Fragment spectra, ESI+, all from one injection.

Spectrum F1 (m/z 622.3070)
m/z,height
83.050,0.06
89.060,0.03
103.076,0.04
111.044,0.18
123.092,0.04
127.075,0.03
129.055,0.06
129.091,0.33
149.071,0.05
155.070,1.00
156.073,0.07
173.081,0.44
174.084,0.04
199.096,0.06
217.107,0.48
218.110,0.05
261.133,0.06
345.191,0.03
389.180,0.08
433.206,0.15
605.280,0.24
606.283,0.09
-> Likely formula C28H44O14 ([M+NH4]+, ion C28H48NO14+). Likely class: Carboxylic acids and derivatives. Elutes at 5.1 min.
Peak assignments: 605.280 C28H45O14+ (loss of NH3); 433.206 C20H33O10+; 389.180 C18H29O9+; 261.133 C12H21O6+; 217.107 C10H17O5+; 199.096 C10H15O4+; 129.091 C7H13O2+; 129.055 C6H9O3+; 111.044 C6H7O2+; 83.050 C5H7O+

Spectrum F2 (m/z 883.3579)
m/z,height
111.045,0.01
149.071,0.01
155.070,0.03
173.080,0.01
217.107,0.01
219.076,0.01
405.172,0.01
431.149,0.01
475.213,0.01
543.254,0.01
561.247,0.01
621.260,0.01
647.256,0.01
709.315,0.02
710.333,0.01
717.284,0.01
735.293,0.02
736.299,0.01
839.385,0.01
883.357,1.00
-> Unknown. Elutes at 5.1 min.

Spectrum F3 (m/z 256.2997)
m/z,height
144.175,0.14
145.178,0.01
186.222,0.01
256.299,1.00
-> Composition C17H38N+; not identified further. Likely class: Organonitrogen compounds. Elutes at 5.1 min.
Peak assignments: 256.299 C17H38N+ precursor; 144.175 C9H22N+

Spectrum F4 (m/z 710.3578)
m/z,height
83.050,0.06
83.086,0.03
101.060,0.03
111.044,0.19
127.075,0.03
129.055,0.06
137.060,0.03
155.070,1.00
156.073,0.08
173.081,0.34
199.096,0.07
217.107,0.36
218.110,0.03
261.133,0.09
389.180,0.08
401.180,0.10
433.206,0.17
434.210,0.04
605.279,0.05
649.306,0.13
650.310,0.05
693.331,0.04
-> Likely formula C32H52O16 ([M+NH4]+, ion C32H56NO16+). Likely class: Carboxylic acids and derivatives. Elutes at 5.1 min.
Peak assignments: 649.306 C30H49O15+ (loss of C2H7NO); 605.279 C28H45O14+; 433.206 C20H33O10+; 401.180 C19H29O9+; 261.133 C12H21O6+; 217.107 C10H17O5+; 199.096 C10H15O4+; 129.055 C6H9O3+; 111.044 C6H7O2+; 83.050 C5H7O+

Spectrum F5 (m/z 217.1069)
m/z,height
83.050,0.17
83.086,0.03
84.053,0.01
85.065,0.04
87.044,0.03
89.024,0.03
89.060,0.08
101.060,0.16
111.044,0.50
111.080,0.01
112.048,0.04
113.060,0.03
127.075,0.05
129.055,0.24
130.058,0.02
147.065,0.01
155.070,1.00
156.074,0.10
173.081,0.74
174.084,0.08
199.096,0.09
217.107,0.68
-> Composition C10H17O5+; not identified further. Possibly formed in the source. Elutes at 5.1 min.
Peak assignments: 217.107 C10H17O5+ precursor; 199.096 C10H15O4+ (loss of H2O); 129.055 C6H9O3+ (loss of C4H8O2); 127.075 C7H11O2+ (loss of C3H6O3); 111.044 C6H7O2+; 101.060 C5H9O2+; 89.060 C4H9O2+; 85.065 C5H9O+; 83.050 C5H7O+

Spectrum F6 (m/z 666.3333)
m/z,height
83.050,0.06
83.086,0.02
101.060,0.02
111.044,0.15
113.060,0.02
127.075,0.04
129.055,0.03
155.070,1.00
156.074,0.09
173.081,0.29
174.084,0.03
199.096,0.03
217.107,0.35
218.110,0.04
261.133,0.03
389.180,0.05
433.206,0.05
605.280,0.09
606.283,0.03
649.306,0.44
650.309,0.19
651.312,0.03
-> Likely formula C30H48O15 ([M+NH4]+, ion C30H52NO15+). Likely class: Carboxylic acids and derivatives. Elutes at 5.1 min.
Candidates for C30H48O15 [M+NH4]+, with the chance of each: O=C1CCCCC(=O)OCCOCCOC(=O)CCCCC(=O)OCCOCCOC(=O)CCCCC(=O)OCCOCCO1 (in silico) 0.21; other 0.79
Peak assignments: 649.306 C30H49O15+ (loss of NH3); 605.280 C28H45O14+ (loss of C2H7NO); 433.206 C20H33O10+; 389.180 C18H29O9+; 217.107 C10H17O5+; 111.044 C6H7O2+; 83.050 C5H7O+

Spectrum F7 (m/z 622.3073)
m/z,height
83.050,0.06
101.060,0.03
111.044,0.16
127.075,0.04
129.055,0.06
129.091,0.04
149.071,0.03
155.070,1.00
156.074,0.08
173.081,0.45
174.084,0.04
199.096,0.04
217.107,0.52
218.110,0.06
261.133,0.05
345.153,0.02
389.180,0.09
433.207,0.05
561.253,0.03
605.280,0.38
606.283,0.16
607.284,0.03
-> Likely formula C28H44O14 ([M+NH4]+, ion C28H48NO14+). Elutes at 5.2 min.
Peak assignments: 605.280 C28H45O14+ (loss of NH3); 433.207 C20H33O10+; 389.180 C18H29O9+; 261.133 C12H21O6+; 217.107 C10H17O5+; 129.091 C7H13O2+; 129.055 C6H9O3+; 111.044 C6H7O2+; 83.050 C5H7O+

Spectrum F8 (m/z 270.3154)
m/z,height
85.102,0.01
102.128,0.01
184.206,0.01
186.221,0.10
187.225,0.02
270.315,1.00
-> Composition C18H40N+; not identified further. Likely class: Organonitrogen compounds. Elutes at 5.2 min.
Peak assignments: 270.315 C18H40N+ precursor; 186.221 C12H28N+ (loss of C6H12); 184.206 C12H26N+ (loss of C6H14); 102.128 C6H16N+; 85.102 C6H13+

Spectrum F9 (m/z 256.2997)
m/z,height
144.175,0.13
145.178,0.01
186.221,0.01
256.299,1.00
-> Composition C17H38N+; not identified further. Likely class: Organonitrogen compounds. Elutes at 5.2 min.
Peak assignments: 256.299 C17H38N+ precursor; 186.221 C12H28N+ (loss of C5H10); 144.175 C9H22N+

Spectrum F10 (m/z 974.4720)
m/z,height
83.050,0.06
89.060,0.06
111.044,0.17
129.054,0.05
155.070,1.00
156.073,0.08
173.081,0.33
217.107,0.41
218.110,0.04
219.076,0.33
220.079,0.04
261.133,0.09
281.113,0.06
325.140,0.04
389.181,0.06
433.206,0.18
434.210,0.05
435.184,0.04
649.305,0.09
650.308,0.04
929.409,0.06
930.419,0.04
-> Unassigned. Elutes at 5.2 min.

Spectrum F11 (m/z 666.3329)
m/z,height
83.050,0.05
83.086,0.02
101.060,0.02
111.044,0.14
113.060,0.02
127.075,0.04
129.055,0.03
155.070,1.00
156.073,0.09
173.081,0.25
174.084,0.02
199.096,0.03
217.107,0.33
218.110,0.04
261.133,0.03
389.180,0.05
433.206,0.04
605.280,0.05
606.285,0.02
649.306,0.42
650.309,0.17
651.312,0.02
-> Likely formula C30H48O15 ([M+NH4]+, ion C30H52NO15+). Likely class: Carboxylic acids and derivatives. Elutes at 5.3 min.
Candidates for C30H48O15 [M+NH4]+, with the chance of each: O=C1CCCCC(=O)OCCOCCOC(=O)CCCCC(=O)OCCOCCOC(=O)CCCCC(=O)OCCOCCO1 (in silico) 0.21; other 0.79
Peak assignments: 649.306 C30H49O15+ (loss of NH3); 605.280 C28H45O14+ (loss of C2H7NO); 389.180 C18H29O9+; 217.107 C10H17O5+; 111.044 C6H7O2+; 83.050 C5H7O+

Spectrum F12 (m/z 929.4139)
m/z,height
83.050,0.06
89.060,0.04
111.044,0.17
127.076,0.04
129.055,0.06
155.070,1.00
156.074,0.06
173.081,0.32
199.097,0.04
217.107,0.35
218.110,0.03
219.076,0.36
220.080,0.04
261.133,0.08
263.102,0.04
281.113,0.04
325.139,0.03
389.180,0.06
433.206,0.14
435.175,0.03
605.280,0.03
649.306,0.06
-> No annotation. Elutes at 5.3 min.

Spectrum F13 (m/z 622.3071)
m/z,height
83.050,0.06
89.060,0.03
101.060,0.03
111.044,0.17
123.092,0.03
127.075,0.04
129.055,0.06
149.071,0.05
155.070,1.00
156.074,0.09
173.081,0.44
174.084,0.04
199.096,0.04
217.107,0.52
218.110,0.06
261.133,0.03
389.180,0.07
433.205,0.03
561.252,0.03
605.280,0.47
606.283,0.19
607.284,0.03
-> Likely formula C28H44O14 ([M+NH4]+, ion C28H48NO14+). Likely class: Carboxylic acids and derivatives. Elutes at 5.3 min.
Peak assignments: 605.280 C28H45O14+ (loss of NH3); 389.180 C18H29O9+; 217.107 C10H17O5+; 129.055 C6H9O3+; 111.044 C6H7O2+; 83.050 C5H7O+

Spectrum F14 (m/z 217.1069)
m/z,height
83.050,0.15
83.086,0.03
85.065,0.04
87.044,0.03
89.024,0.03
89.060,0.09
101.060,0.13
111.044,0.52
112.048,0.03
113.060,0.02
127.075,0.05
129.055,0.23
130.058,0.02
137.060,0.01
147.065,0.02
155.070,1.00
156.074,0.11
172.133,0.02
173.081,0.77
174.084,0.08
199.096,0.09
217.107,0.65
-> Composition C10H17O5+; not identified further. Possibly formed in the source. Elutes at 5.3 min.
Peak assignments: 217.107 C10H17O5+ precursor; 199.096 C10H15O4+ (loss of H2O); 129.055 C6H9O3+ (loss of C4H8O2); 127.075 C7H11O2+ (loss of C3H6O3); 111.044 C6H7O2+; 101.060 C5H9O2+; 89.060 C4H9O2+; 83.050 C5H7O+

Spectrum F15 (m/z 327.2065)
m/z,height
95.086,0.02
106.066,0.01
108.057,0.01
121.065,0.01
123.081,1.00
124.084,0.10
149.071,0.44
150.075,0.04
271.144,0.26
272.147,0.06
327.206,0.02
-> Likely formula C20H26N2O2 ([M+H]+, ion C20H27N2O2+). Likely class: Benzene and substituted derivatives. Elutes at 5.3 min.
Peak assignments: 327.206 C20H27N2O2+ precursor; 271.144 C16H19N2O2+ (loss of C4H8); 149.071 C8H9N2O+; 123.081 C8H11O+

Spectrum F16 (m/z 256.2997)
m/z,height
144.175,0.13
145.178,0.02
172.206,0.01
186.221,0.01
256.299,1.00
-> Composition C17H38N+; not identified further. Likely class: Organonitrogen compounds. Elutes at 5.3 min.
Peak assignments: 256.299 C17H38N+ precursor; 186.221 C12H28N+ (loss of C5H10); 172.206 C11H26N+ (loss of C6H12); 144.175 C9H22N+

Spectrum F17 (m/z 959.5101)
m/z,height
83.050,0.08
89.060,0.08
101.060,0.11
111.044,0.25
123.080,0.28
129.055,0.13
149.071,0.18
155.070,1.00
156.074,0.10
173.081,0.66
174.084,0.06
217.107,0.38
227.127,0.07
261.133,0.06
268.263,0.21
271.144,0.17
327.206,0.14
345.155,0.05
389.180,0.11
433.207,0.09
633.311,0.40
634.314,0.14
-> No confident match or formula. Elutes at 5.3 min.

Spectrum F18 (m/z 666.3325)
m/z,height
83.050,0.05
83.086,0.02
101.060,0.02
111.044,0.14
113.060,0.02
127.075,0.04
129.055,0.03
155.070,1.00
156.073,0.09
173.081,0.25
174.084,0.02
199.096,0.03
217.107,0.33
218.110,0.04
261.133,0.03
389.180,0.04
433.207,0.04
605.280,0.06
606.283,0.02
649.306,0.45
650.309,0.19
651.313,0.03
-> Likely formula C30H48O15 ([M+NH4]+, ion C30H52NO15+). Likely class: Carboxylic acids and derivatives. Elutes at 5.3 min.
Candidates for C30H48O15 [M+NH4]+, with the chance of each: O=C1CCCCC(=O)OCCOCCOC(=O)CCCCC(=O)OCCOCCOC(=O)CCCCC(=O)OCCOCCO1 (in silico) 0.21; other 0.79
Peak assignments: 649.306 C30H49O15+ (loss of NH3); 605.280 C28H45O14+ (loss of C2H7NO); 433.207 C20H33O10+; 389.180 C18H29O9+; 217.107 C10H17O5+; 111.044 C6H7O2+; 83.050 C5H7O+

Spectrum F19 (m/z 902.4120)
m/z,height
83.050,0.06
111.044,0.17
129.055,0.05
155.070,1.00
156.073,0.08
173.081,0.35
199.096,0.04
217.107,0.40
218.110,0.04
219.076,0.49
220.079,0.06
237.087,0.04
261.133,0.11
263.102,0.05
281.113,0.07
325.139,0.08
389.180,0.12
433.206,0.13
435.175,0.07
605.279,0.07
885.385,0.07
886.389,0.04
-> No confident match or formula. Elutes at 5.4 min.

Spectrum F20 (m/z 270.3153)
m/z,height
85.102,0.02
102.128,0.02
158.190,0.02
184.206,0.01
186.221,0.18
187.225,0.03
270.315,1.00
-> Composition C18H40N+; not identified further. Likely class: Organonitrogen compounds. Elutes at 5.4 min.
Peak assignments: 270.315 C18H40N+ precursor; 186.221 C12H28N+ (loss of C6H12); 158.190 C10H24N+; 102.128 C6H16N+; 85.102 C6H13+

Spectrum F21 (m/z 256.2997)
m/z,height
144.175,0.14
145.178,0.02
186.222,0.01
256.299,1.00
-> Composition C17H38N+; not identified further. Likely class: Organonitrogen compounds. Elutes at 5.4 min.
Peak assignments: 256.299 C17H38N+ precursor; 186.222 C12H28N+ (loss of C5H10); 144.175 C9H22N+

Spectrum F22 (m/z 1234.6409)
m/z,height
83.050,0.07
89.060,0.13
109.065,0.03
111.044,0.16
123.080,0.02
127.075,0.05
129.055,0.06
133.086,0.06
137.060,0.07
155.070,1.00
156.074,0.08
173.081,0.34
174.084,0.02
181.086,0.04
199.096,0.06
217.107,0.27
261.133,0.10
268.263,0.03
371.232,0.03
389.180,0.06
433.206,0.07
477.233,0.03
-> No annotation. Elutes at 5.4 min.

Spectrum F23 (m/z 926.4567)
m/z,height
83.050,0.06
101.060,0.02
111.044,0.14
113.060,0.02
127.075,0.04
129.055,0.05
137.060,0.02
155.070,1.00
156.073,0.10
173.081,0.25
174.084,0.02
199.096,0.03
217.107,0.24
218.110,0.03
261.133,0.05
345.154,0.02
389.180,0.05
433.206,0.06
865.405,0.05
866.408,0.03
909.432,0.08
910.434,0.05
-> Not annotated. Elutes at 5.5 min.

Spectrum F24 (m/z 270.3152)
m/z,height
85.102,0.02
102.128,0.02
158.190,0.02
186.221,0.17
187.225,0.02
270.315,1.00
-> Composition C18H40N+; not identified further. Likely class: Organonitrogen compounds. Elutes at 5.5 min.
Peak assignments: 270.315 C18H40N+ precursor; 186.221 C12H28N+ (loss of C6H12); 158.190 C10H24N+; 102.128 C6H16N+; 85.102 C6H13+

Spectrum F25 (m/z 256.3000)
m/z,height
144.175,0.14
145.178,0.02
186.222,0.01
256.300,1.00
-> Composition C17H38N+; not identified further. Likely class: Organonitrogen compounds. Elutes at 5.5 min.
Peak assignments: 256.300 C17H38N+ precursor; 186.222 C12H28N+ (loss of C5H10); 144.175 C9H22N+

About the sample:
Organism or sample type: Homo sapiens
Instrument: Q Exactive
Preparation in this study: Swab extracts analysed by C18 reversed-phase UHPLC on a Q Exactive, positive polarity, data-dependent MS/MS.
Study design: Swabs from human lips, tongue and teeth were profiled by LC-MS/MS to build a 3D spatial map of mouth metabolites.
Method: C18 RP-UHPLC, Q Exactive, positive mode
Material: mouth swab
Data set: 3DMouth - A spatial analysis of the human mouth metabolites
